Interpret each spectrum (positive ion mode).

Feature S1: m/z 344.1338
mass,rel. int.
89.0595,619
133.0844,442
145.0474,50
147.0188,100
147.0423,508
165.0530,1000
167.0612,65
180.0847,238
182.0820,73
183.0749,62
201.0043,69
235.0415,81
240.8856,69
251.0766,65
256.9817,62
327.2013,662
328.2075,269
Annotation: Ion formula C15H22NO8+; adduct and structure open. RT = 1.6 min.
Annotated peaks: m/z 251.0766 C9H15O8+ (C6H7N lost); m/z 182.0820 C9H12NO3+; m/z 180.0847 C6H14NO5+; m/z 165.0530 C9H9O3+; m/z 147.0423 C9H7O2+; m/z 133.0844 C6H13O3+; m/z 89.0595 C4H9O2+

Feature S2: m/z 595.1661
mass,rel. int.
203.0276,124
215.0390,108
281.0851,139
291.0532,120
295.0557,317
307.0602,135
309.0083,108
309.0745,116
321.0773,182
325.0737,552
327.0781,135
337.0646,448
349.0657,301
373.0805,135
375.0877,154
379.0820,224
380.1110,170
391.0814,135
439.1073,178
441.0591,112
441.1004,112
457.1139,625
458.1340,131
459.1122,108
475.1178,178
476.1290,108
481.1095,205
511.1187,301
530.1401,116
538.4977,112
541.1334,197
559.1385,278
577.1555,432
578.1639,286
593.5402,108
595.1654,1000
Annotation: Ion formula C27H31O15+; adduct and structure open. RT = 1.8 min.
Annotated peaks: m/z 595.1654 precursor; m/z 577.1555 C27H29O14+ (H2O lost); m/z 559.1385 C27H27O13+ (2 H2O lost); m/z 541.1334 C27H25O12+ (3 H2O lost); m/z 511.1187 C26H23O11+ (CH8O4 lost); m/z 481.1095 C25H21O10+; m/z 459.1122 C19H23O13+; m/z 441.1004 C19H21O12+; m/z 439.1073 C16H23O14+; m/z 325.0737 C11H17O11+; m/z 321.0773 C19H13O5+; m/z 309.0745 C18H13O5+; m/z 309.0083 C9H9O12+; m/z 307.0602 C18H11O5+; m/z 291.0532 C7H15O12+; m/z 281.0851 C10H17O9+; m/z 215.0390 C5H11O9+

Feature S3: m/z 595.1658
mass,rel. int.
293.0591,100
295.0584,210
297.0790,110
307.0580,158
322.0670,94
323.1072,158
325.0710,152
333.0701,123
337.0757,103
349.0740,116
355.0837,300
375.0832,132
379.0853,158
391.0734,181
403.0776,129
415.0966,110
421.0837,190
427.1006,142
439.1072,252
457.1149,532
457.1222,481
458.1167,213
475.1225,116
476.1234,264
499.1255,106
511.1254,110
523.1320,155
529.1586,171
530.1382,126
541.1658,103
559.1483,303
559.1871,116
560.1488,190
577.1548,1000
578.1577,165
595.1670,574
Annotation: Ion formula C27H31O15+; adduct and structure open. RT = 1.8 min.
Annotated peaks: m/z 595.1670 precursor; m/z 577.1548 C27H29O14+ (H2O lost); m/z 511.1254 C26H23O11+ (CH8O4 lost); m/z 499.1255 C25H23O11+ (C2H8O4 lost); m/z 475.1225 C23H23O11+; m/z 439.1072 C16H23O14+; m/z 427.1006 C22H19O9+; m/z 391.0734 C11H19O15+; m/z 379.0853 C14H19O12+; m/z 355.0837 C12H19O12+; m/z 349.0740 C13H17O11+; m/z 337.0757 C12H17O11+; m/z 325.0710 C18H13O6+; m/z 323.1072 C23H15O2+; m/z 307.0580 C18H11O5+; m/z 297.0790 C10H17O10+; m/z 295.0584 C17H11O5+

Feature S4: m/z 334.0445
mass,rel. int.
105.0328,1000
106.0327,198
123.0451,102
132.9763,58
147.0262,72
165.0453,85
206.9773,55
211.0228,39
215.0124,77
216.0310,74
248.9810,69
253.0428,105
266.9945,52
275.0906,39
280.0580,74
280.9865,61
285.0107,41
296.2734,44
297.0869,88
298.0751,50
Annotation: Level 4: C15H9F2N3O2S | [M+H]+. RT = 1.6 min.
Annotated peaks: m/z 132.9763 C4H2FO2S+; m/z 105.0328 C7H5O+

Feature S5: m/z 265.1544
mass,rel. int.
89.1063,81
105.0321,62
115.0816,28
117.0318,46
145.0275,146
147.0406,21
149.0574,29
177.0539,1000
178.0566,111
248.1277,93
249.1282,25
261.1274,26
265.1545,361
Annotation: Tentative: Feruloylputrescine (C14H20N2O3, [M+H]+), COc1cc(C=CC(=O)NCCCCN)ccc1O, or a close isomer. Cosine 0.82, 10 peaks. RT = 1.3 min.
Annotated peaks: m/z 265.1545 precursor; m/z 248.1277 C14H18NO3+ (NH3 lost); m/z 177.0539 C10H9O3+ (C4H12N2 lost); m/z 145.0275 C9H5O2+; m/z 117.0318 C8H5O+; m/z 105.0321 C7H5O+; m/z 89.1063 C4H13N2+

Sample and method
Organism: Citrus sinensis
Instrument: maXis 4G
Material: leaf
Extract: ethanol
Strain: Valencia orange
Title: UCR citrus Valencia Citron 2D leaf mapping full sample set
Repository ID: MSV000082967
